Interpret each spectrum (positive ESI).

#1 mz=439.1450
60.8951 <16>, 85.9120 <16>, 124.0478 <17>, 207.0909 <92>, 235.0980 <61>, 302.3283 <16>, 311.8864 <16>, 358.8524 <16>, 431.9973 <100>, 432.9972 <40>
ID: No annotation. Retention 7.5 min.

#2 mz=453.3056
59.0487 <2>, 73.0642 <59> (C4H9O+), 85.0638 <1>, 87.0434 <6> (C4H7O2+), 107.0846 <1>, 117.0899 <2>, 121.1002 <1>, 145.0851 <100> (C7H13O3+), 203.1268 <1>, 212.1175 <1>
ID: Best ion formula, uncertain: C22H45O9+. This ion alone may not settle the call. (p = 0.73). Retention 7.8 min.

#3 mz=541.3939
57.0336 <11> (C3H5O+), 59.0486 <100> (C3H7O+), 99.0799 <24> (C6H11O+), 115.0748 <23> (C6H11O2+), 117.0537 <8>, 117.0903 <97> (C6H13O2+), 143.1058 <6>, 157.1217 <10>, 175.1316 <25> (C9H19O3+), 527.9926 <14>
ID: Formula C27H56O10, ion [M+H]+. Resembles PPG (9) (CC(O)COC(C)COC(C)COC(C)COC(C)COC(C)COC(C)COC(C)COC(C)CO) but not peak for peak; possibly an isomer. Retention 7.9 min.

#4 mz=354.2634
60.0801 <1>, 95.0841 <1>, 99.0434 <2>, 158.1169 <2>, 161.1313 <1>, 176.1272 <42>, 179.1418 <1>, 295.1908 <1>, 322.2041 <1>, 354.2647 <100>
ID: No confident match or formula. Retention 7.9 min.

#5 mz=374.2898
116.0699 <30> (C5H10NO2+), 130.0856 <26> (C6H12NO2+), 144.1012 <4> (C7H14NO2+), 158.1170 <3> (C8H16NO2+), 188.0909 <4> (C8H14NO4+), 216.1222 <7> (C10H18NO4+), 234.1330 <1>, 300.2522 <4> (C17H34NO3+ (C3H6O2 lost)), 314.2672 <4> (C18H36NO3+ (C2H4O2 lost)), 374.2897 <100> (C20H40NO5+ precursor)
ID: The ion is C20H40NO5+. (p = 0.95). Retention 8.0 min.

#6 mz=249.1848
147.1162 <2>, 161.0955 <10> (C11H13O+ (C5H12O lost)), 175.1110 <3>, 189.1268 <4>, 189.1631 <4>, 191.1424 <5> (C13H19O+ (C3H6O lost)), 213.1629 <4>, 231.1735 <100> (C16H23O+ (H2O lost)), 232.1769 <6>, 249.1839 <79> (C16H25O2+ precursor)
ID: Ion C16H25O2+, likely [M+H]+ of C16H24O2; structure open. (p = 0.98). Retention 8.0 min.
Possible structures for C16H24O2 [M+H]+ (probability): 0.13 CC1=C2CC3CC(CO)C(C)C2(CC1=O)C3(C)C; 0.08 CCCC1CCC2=C(CCC3(C)C2=CCC3O)O1; 0.04 CC1(C)CCCC2(C)C1=CC(=O)C1(C)OCCC21; 0.75 other

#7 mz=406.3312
135.1165 <9> (C10H15+), 163.1478 <8> (C12H19+), 215.1793 <9>, 235.1686 <11> (C15H23O2+), 243.2100 <8> (C18H27+), 261.1848 <14>, 321.2575 <13>, 339.2682 <10>, 371.2926 <98> (C25H39O2+ (H2O + NH3 lost)), 388.3192 <100> (C25H42NO2+ (H2O lost))
ID: Ion C25H44NO3+, likely [M+H]+ of C25H43NO3; structure open. (p = 0.89). Retention 8.1 min.
Possible structures for C25H43NO3 [M+H]+ (probability): 0.11 COC(=O)CCC(C)C1CCC2C3CCC4CC(N)CCC4(C)C3CC(O)C12C (in silico); 0.04 COC(=O)CCC(C)C1CCC2C3C(O)CC4CC(N)CCC4(C)C3CCC12C; 0.03 COC(=O)CCC(C)C1CCC2C3CCC4CC(O)CCC4(C)C3CC(N)C12C; 0.82 other

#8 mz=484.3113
73.0642 <44> (C4H9O+), 87.0433 <4>, 115.0747 <3>, 131.0696 <36> (C6H11O3+), 145.0851 <100> (C7H13O3+), 211.9596 <2>, 361.1582 <2>, 466.2547 <5>, 479.9982 <7>, 481.0003 <3>
ID: Ion C22H46NO10+, likely [M+NH4]+ of C22H42O10; structure open. (p = 0.90). Retention 8.4 min.

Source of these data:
Source given for the study: environmental samples
Mass spectrometer: LTQ Orbitrap Elite
Material: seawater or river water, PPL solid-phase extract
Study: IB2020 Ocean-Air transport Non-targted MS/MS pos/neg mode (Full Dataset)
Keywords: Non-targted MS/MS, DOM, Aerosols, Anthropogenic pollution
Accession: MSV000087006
